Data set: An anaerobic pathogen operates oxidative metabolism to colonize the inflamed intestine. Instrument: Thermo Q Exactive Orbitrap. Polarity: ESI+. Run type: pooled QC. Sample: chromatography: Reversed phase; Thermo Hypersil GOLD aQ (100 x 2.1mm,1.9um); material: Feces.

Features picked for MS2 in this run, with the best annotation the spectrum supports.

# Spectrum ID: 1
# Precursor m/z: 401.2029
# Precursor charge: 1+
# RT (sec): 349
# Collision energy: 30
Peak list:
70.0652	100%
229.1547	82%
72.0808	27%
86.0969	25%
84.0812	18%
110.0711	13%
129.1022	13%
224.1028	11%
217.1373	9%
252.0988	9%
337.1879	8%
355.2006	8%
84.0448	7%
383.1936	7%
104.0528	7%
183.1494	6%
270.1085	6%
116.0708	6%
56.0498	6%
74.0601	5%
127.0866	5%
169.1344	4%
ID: Ion C17H29N4O7+, likely [M+H]+ of C17H28N4O7; structure open. Likely class: Polypeptides.
Candidates for C17H28N4O7 [M+H]+, with the chance of each: CCC(C)C(NC(=O)C1CCCN1C(=O)CNC(=O)C(N)CC(=O)O)C(=O)O (in silico): 9%; CC(C)CC(NC(=O)C1CCCN1C(=O)CNC(=O)C(N)CC(=O)O)C(=O)O (in silico): 4%; not listed: 87%

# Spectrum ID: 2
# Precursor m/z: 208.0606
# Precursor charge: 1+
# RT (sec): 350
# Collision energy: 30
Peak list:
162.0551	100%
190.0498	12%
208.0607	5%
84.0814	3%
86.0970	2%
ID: Ion C10H10NO4+, likely [M+H]+ of C10H9NO4; structure open.

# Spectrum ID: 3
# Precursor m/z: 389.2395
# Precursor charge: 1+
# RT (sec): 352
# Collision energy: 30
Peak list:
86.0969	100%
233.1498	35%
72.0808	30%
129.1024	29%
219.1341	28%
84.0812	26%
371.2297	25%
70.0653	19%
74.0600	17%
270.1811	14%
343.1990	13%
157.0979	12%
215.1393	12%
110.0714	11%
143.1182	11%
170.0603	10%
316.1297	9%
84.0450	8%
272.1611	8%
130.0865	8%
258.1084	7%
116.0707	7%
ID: Peaks explained: 233.1498 C10H21N2O4+, 129.1024 C6H13N2O+, 86.0969 C5H12N+, 72.0808 C4H10N+. Ion C17H33N4O6+, likely [M+H]+ of C17H32N4O6; structure open. Likely class: Polypeptides.

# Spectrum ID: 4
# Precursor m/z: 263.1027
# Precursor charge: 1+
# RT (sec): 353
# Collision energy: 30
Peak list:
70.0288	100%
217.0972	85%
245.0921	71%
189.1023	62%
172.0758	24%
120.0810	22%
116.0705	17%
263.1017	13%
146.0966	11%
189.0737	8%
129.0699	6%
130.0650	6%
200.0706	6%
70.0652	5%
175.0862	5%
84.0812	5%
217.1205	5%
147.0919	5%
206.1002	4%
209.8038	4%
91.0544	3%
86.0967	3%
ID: Assigned ions: 245.0921 C13H13N2O3+, 217.0972 C12H13N2O2+, 189.1023 C11H13N2O+, 172.0758 C11H10NO+, 120.0810 C8H10N+, 70.0288 C3H4NO+. Ion C13H15N2O4+, likely [M+H]+ of C13H14N2O4; structure open.
Candidates for C13H14N2O4 [M+H]+, with the chance of each: O=C(O)CC1NC(=O)C(Cc2ccccc2)NC1=O: 24%; 2-(3-amino-2,5-dioxopyrrolidin-1-yl)-3-phenylpropanoic acid, NC1CC(=O)N(C(Cc2ccccc2)C(=O)O)C1=O: 4%; 6-amino-3-benzyl-1,4-oxazocane-2,5,8-trione, NC1CC(=O)OC(=O)C(Cc2ccccc2)NC1=O: 4%; 5-benzyl-1-methyl-3,6-dioxopiperazine-2-carboxylic acid, CN1C(=O)C(Cc2ccccc2)NC(=O)C1C(=O)O: 4%; not listed: 64%

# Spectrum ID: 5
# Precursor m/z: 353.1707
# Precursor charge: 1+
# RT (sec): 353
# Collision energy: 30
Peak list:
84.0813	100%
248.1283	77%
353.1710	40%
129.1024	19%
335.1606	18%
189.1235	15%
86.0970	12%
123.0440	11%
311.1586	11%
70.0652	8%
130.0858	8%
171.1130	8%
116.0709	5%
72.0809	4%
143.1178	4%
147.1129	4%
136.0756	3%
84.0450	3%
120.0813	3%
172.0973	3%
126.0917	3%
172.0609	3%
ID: Fragments: 248.1283 C14H18NO3+, 129.1024 C6H13N2O+, 84.0813 C5H10N+. Ion C17H25N2O6+, likely [M+H]+ of C17H24N2O6; structure open.
Candidates for C17H24N2O6 [M+H]+, with the chance of each: CC(=O)NC(CCCCNC(Cc1ccc(O)cc1)C(=O)O)C(=O)O: 15%; CC(=O)NC(CCCCNC(=O)CCc1ccc(O)c(O)c1)C(=O)O (in silico): 4%; not listed: 81%
